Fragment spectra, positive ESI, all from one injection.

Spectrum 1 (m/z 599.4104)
233.1542,999 = C15H21O2+
221.1543,912 = C14H21O2+
209.1327,390 = C16H17+
207.1384,367 = C13H19O2+
203.1430,436 = C14H19O+
197.1326,358 = C15H17+
183.1169,416 = C14H15+
173.1328,313 = C13H17+
171.1169,487 = C13H15+
167.1067,416 = C10H15O2+
165.0910,922 = C10H13O2+
159.1166,386 = C12H15+
157.1010,597 = C12H13+
151.0752,501 = C9H11O2+
147.0804,419 = C10H11O+
145.1011,499 = C11H13+
143.0854,402 = C11H11+
133.1009,429 = C10H13+
121.1010,851 = C9H13+
119.0853,620 = C9H11+
107.0853,639 = C8H11+
93.0696,388 = C7H9+
Annotation: The ion is C40H55O4+. Observed at 629 s.

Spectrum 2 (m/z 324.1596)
225.0916,50 = C15H13O2+ loss of C5H9NO
223.0757,86 = C15H11O2+ loss of C5H11NO
211.0756,52 = C14H11O2+ loss of C6H11NO
195.0806,134 = C14H11O+ loss of C6H11NO2
187.0757,69 = C12H11O2+ loss of C8H11NO
167.0857,101 = C13H11+ loss of C7H11NO3
159.0440,999 = C10H7O2+ loss of C10H15NO
157.0647,81 = C11H9O+ loss of C9H13NO2
150.0915,51 = C9H12NO+ loss of C11H10O2
135.0440,152 = C8H7O2+ loss of C12H15NO
131.0490,153 = C9H7O+ loss of C11H15NO2
129.0697,67 = C10H9+ loss of C10H13NO3
103.0539,51 = C8H7+
98.0598,368 = C5H8NO+
72.0805,89 = C4H10N+
70.0649,61 = C4H8N+
Annotation: The ion is C20H22NO3+. Observed at 629 s.

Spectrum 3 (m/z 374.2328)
356.2223,148 = C22H30NO3+ loss of H2O
198.0049,43
175.0760,47 = C11H11O2+ loss of C11H21NO2
161.0586,55 = C10H9O2+
140.1068,52 = C8H14NO+
135.0439,999 = C8H7O2+
124.0750,40 = C7H10NO+
98.0598,581 = C5H8NO+
84.0805,375 = C5H10N+
72.0805,450 = C4H10N+
70.0650,134 = C4H8N+
Annotation: C22H32NO4+; most likely C22H31NO4 as [M+H]+. No structure assigned. Class: Benzodioxoles. Observed at 619 s.
Ranked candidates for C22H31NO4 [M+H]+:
0.16 O=C(CC(O)CCCCCCC=Cc1ccc2c(c1)OCO2)N1CCCC1 (in silico)
0.84 something else

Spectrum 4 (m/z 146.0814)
100.0754,921 = C5H10NO+ loss of CH2O2
82.0649,999 = C5H8N+ loss of CH2O2 + H2O
62.9289,105
Annotation: C6H12NO3+; most likely C6H11NO3 as [M+H]+. No structure assigned. Observed at 620 s.
Ranked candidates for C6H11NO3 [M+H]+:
0.37 CN1CC(O)CC1C(=O)O
0.07 O=C(O)C1CCC(O)CN1
0.04 (4-hydroxy-1-methylpyrrolidin-2-yl) formate, CN1CC(O)CC1OC=O
0.52 something else

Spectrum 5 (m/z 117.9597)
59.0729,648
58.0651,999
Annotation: Not annotated. Observed at 622 s.

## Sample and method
Species: Piper
Acquired on: Orbitrap ID-X
Preparation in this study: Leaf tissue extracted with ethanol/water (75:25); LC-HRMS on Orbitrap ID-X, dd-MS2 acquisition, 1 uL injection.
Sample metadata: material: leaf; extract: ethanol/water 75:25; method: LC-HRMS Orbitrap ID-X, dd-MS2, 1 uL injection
Study: Piper Plants LC-HRMS Screening
